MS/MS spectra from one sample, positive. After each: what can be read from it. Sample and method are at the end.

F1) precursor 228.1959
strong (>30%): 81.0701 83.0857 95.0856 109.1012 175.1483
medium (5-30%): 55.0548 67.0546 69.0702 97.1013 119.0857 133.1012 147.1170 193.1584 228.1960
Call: Main product ions: 175.1483 C13H19+, 109.1012 C8H13+, 95.0856 C7H11+, 83.0857 C6H11+, 81.0701 C6H9+, 67.0546 C5H7+. Composition C13H26NO2+; not identified further. Class: Fatty Acyls. Confidence 1.00. Retention time: 193 s.

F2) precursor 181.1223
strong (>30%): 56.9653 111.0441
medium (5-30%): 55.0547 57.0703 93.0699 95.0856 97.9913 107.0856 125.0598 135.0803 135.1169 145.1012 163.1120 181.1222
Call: Peaks explained: 135.1169 C10H15+, 125.0598 C7H9O2+, 111.0441 C6H7O2+, 107.0856 C8H11+. Composition C11H17O2+; not identified further. Confidence 1.00. Retention time: 195 s.

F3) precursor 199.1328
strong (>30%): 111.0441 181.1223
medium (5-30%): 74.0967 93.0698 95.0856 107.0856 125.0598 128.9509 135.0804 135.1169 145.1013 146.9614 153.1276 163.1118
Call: Peaks explained: 181.1223 C11H17O2+, 163.1118 C11H15O+, 135.1169 C10H15+, 111.0441 C6H7O2+. Composition C11H19O3+; not identified further. Confidence 1.00. Retention time: 195 s.

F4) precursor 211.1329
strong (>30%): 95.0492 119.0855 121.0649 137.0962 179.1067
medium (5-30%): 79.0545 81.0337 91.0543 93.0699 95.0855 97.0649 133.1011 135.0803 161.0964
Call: Fragments: 137.0962 C9H13O+, 95.0492 C6H7O+. Ion C12H19O3+, likely [M+H]+ of C12H18O3; structure open. Confidence 0.86. Retention time: 198 s.

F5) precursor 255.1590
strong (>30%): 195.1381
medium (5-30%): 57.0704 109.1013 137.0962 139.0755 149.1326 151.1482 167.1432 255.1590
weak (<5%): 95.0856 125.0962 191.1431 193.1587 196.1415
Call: Peaks explained: 195.1381 C12H19O2+, 151.1482 C11H19+, 149.1326 C11H17+, 139.0755 C8H11O2+, 109.1013 C8H13+, 57.0704 C4H9+. Ion C14H23O4+, likely [M+H]+ of C14H22O4; structure open. Confidence 0.91. Retention time: 202 s.

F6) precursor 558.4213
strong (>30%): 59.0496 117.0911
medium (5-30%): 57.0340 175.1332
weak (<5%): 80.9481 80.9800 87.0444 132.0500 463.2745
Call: PPG (9), CC(O)COC(C)COC(C)COC(C)COC(C)COC(C)COC(C)COC(C)COC(C)CO; C27H56O10, [M+NH4]+. No standard was run. Class: Organooxygen compounds. Confidence 0.97. Retention time: 208 s.
Ranked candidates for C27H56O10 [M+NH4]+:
0.97 PPG (9), CC(O)COC(C)COC(C)COC(C)COC(C)COC(C)COC(C)COC(C)COC(C)CO
0.03 not listed

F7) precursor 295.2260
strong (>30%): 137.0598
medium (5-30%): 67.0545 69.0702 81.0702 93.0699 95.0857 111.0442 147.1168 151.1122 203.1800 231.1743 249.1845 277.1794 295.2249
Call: Fragment formulas: 231.1743 C16H23O+, 137.0598 C8H9O2+, 111.0442 C6H7O2+, 81.0702 C6H9+. Composition C18H31O3+; not identified further. Confidence 1.00. Retention time: 208 s.

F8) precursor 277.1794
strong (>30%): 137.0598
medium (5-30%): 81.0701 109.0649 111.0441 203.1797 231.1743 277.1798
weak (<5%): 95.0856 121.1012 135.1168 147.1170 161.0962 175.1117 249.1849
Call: Main product ions: 137.0598 C8H9O2+, 111.0441 C6H7O2+, 81.0701 C6H9+. Composition C17H25O3+; not identified further. Confidence 1.00. Retention time: 209 s.

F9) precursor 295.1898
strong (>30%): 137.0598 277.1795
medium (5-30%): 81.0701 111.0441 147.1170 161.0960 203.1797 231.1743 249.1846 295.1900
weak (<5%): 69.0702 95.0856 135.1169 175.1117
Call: Fragment formulas: 277.1795 C17H25O3+, 231.1743 C16H23O+, 137.0598 C8H9O2+, 111.0441 C6H7O2+. Composition C17H27O4+; not identified further. Confidence 0.99. Retention time: 209 s.

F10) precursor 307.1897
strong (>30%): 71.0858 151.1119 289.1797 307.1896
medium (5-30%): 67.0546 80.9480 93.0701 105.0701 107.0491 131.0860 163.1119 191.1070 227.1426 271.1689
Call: Main product ions: 289.1797 C18H25O3+, 151.1119 C10H15O+, 93.0701 C7H9+, 71.0858 C5H11+. Composition C18H27O4+; not identified further. Confidence 0.98. Retention time: 212 s.

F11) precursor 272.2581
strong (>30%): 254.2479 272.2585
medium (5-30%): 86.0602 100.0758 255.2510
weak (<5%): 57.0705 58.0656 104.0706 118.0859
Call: Fragment formulas: 254.2479 C16H32NO+, 100.0758 C5H10NO+, 86.0602 C4H8NO+. Ion C16H34NO2+, likely [M+H]+ of C16H33NO2; structure open. Confidence 0.81. Retention time: 213 s.
Ranked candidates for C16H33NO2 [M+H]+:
0.11 CCCCCCCCCCCCN1CCOC(O)C1 (in silico)
0.89 not listed

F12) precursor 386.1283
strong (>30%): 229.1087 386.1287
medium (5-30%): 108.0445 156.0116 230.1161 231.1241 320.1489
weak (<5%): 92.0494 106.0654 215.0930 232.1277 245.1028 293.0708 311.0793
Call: Peaks explained: 231.1241 C12H15N4O+, 229.1087 C12H13N4O+, 156.0116 C6H6NO2S+, 108.0445 C6H6NO+. Level 3: related to the [M+H]+ ion of Sulfapyrazole, Cc1cc(NS(=O)(=O)c2ccc(N)cc2)n(-c2ccccc2)n1, with +C2H3NO (+57.0215 Da). Likely C18H19N5O3S, observed as [M+H]+. The link is tentative. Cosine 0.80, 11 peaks. Retention time: 216 s.

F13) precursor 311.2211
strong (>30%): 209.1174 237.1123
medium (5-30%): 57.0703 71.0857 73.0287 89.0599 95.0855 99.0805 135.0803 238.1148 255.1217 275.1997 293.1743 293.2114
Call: Assigned ions: 209.1174 C12H17O3+, 73.0287 C3H5O2+, 57.0703 C4H9+. Composition C18H31O4+; not identified further. Confidence 0.99. Retention time: 217 s.

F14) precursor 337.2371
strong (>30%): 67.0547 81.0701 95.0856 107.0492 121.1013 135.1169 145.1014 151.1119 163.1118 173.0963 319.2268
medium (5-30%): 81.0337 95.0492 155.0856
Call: Fragment formulas: 319.2268 C20H31O3+, 173.0963 C12H13O+, 145.1014 C11H13+, 107.0492 C7H7O+. Composition C20H33O4+; not identified further. Confidence 1.00. Retention time: 218 s.

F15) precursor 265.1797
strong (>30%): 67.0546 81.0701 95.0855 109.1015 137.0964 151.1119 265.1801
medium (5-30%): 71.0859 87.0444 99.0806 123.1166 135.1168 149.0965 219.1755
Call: Peaks explained: 151.1119 C10H15O+, 137.0964 C9H13O+, 109.1015 C8H13+, 95.0855 C7H11+, 81.0701 C6H9+, 67.0546 C5H7+. Composition C16H25O3+; not identified further. Confidence 0.99. Retention time: 220 s.

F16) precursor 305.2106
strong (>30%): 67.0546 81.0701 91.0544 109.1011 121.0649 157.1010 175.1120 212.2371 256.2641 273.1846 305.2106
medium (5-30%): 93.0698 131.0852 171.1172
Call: Composition C19H29O3+; not identified further. Confidence 0.99. Retention time: 229 s.

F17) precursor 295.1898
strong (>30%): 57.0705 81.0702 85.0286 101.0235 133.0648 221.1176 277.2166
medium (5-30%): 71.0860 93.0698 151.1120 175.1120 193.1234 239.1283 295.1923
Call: Peaks explained: 221.1176 C13H17O3+, 133.0648 C9H9O+, 85.0286 C4H5O2+. Composition C17H27O4+; not identified further. Confidence 0.99. Retention time: 230 s.

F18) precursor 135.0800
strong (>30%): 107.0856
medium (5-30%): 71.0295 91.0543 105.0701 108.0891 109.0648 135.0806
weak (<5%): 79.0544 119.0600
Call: Fragments: 107.0856 C8H11+, 91.0543 C7H7+. Composition C9H11O+; not identified further. Class: Benzene and substituted derivatives. Confidence 1.00. Retention time: 231 s.

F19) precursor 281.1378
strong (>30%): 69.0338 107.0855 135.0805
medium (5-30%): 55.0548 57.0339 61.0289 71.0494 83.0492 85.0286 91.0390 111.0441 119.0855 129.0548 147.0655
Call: Fragments: 135.0805 C9H11O+, 107.0855 C8H11+, 83.0492 C5H7O+, 71.0494 C4H7O+, 69.0338 C4H5O+, 57.0339 C3H5O+. Composition C15H21O5+; not identified further. Confidence 1.00. Retention time: 232 s.
Ranked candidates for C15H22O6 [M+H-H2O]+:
0.27 Cc1ccc(C2OC(CO)C(O)C(C(O)CO)O2)cc1C
0.09 Cc1ccc(C2OCC(O)C(C(O)C(O)CO)O2)cc1C
0.07 Cc1ccc(C2OCC(O)C(C(O)C(O)CO)O2)c(C)c1
0.57 not listed

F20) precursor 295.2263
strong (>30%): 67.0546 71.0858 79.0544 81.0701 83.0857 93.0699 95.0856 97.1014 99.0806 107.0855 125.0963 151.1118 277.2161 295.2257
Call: Composition C18H31O3+; not identified further. Confidence 1.00. Retention time: 234 s.

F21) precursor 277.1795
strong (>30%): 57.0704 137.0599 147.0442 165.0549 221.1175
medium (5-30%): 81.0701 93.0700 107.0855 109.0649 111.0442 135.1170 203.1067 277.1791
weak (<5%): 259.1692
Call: Peaks explained: 165.0549 C9H9O3+, 147.0442 C9H7O2+, 137.0599 C8H9O2+, 57.0704 C4H9+. Composition C17H25O3+; not identified further. Confidence 1.00. Retention time: 248 s.

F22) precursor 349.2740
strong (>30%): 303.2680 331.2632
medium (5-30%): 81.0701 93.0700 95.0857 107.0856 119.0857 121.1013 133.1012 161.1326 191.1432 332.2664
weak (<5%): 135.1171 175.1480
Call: Peaks explained: 331.2632 C22H35O2+, 303.2680 C21H35O+. Composition C22H37O3+; not identified further. Confidence 1.00. Retention time: 248 s.
Ranked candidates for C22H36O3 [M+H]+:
0.16 12,15-Epoxy-13,14-dimethyleicosa-10,12,14-trienoic acid, CCCCCc1oc(C=CCCCCCCCCC(=O)O)c(C)c1C
0.05 10-(4-octylfuran-3-yl)dec-8-enoic acid, CCCCCCCCc1cocc1CC=CCCCCCCC(=O)O
0.05 CC=CCCCC=CC1CCC(=O)C1CCCCCC(C)(C)C(=O)O
0.04 20-(oxiren-2-yl)icosa-17,19-dienoic acid, O=C(O)CCCCCCCCCCCCCCCC=CC=CC1=CO1
0.04 CCCCCC=CCC=CC=C(O)C1CC1CCCCCCC(=O)O
0.66 not listed

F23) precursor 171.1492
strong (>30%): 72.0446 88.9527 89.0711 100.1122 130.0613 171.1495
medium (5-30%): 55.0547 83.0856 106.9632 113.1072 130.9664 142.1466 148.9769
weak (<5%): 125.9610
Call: Main product ions: 100.1122 C6H14N+, 89.0711 C3H9N2O+, 72.0446 C3H6NO+. Ion C9H19N2O+, likely [M+H]+ of C9H18N2O; structure open. Confidence 0.90. Retention time: 251 s.
Ranked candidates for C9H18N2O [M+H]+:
0.33 3-Cyclohexyl-1,1-dimethylurea, CN(C)C(=O)NC1CCCCC1
0.04 1-Cyclohexyl-3-ethylurea, CCNC(=O)NC1CCCCC1
0.63 not listed

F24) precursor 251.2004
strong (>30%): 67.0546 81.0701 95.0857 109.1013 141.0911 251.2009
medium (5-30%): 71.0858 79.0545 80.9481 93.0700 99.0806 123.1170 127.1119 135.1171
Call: Composition C16H27O2+; not identified further. Confidence 1.00. Retention time: 253 s.

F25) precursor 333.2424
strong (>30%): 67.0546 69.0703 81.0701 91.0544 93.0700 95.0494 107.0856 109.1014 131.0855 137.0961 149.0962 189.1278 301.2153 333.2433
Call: Main product ions: 301.2153 C20H29O2+, 149.0962 C10H13O+, 137.0961 C9H13O+, 93.0700 C7H9+, 91.0544 C7H7+, 67.0546 C5H7+. Composition C21H33O3+; not identified further. Confidence 0.99. Retention time: 254 s.

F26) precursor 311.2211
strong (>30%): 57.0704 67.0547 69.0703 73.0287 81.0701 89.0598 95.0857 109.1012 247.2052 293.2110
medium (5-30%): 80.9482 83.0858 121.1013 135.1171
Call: Composition C18H31O4+; not identified further. Confidence 0.99. Retention time: 254 s.

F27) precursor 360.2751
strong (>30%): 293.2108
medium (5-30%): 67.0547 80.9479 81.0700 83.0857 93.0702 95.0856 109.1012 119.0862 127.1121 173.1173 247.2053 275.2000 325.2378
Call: Main product ions: 293.2108 C18H29O3+, 247.2053 C17H27O+, 83.0857 C6H11+. Ion C19H38NO5+, likely [M+NH4]+ of C19H34O5; structure open. Confidence 0.93. Retention time: 255 s.

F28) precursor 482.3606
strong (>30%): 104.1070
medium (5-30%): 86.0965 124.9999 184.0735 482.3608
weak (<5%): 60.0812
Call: Fragment formulas: 184.0735 C5H15NO4P+, 124.9999 C2H6O4P+, 104.1070 C5H14NO+, 86.0965 C5H12N+, 60.0812 C3H10N+. C24H52NO6P, seen as [M+H]+: LPC O-16:0. Belongs to ether lysophosphatidylcholine. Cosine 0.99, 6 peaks. Retention time: 264 s.

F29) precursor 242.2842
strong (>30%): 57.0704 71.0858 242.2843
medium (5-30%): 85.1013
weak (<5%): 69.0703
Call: Peaks explained: 85.1013 C6H13+, 71.0858 C5H11+, 57.0704 C4H9+. Composition C16H36N+; not identified further. Class: Organonitrogen compounds. Confidence 1.00. Retention time: 267 s.

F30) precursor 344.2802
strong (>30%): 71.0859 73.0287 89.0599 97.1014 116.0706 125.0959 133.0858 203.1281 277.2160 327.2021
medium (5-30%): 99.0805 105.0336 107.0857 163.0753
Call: Composition C19H38NO4+; not identified further. Confidence 0.97. Retention time: 270 s.

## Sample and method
Source given for the study: environmental samples
Instrument: Q Exactive
Study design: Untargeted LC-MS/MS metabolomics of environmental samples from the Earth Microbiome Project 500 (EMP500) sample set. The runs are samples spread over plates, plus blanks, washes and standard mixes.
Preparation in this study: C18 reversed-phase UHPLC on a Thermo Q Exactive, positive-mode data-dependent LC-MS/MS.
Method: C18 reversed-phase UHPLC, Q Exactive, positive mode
Title: EMP 500 Metabolomics
MassIVE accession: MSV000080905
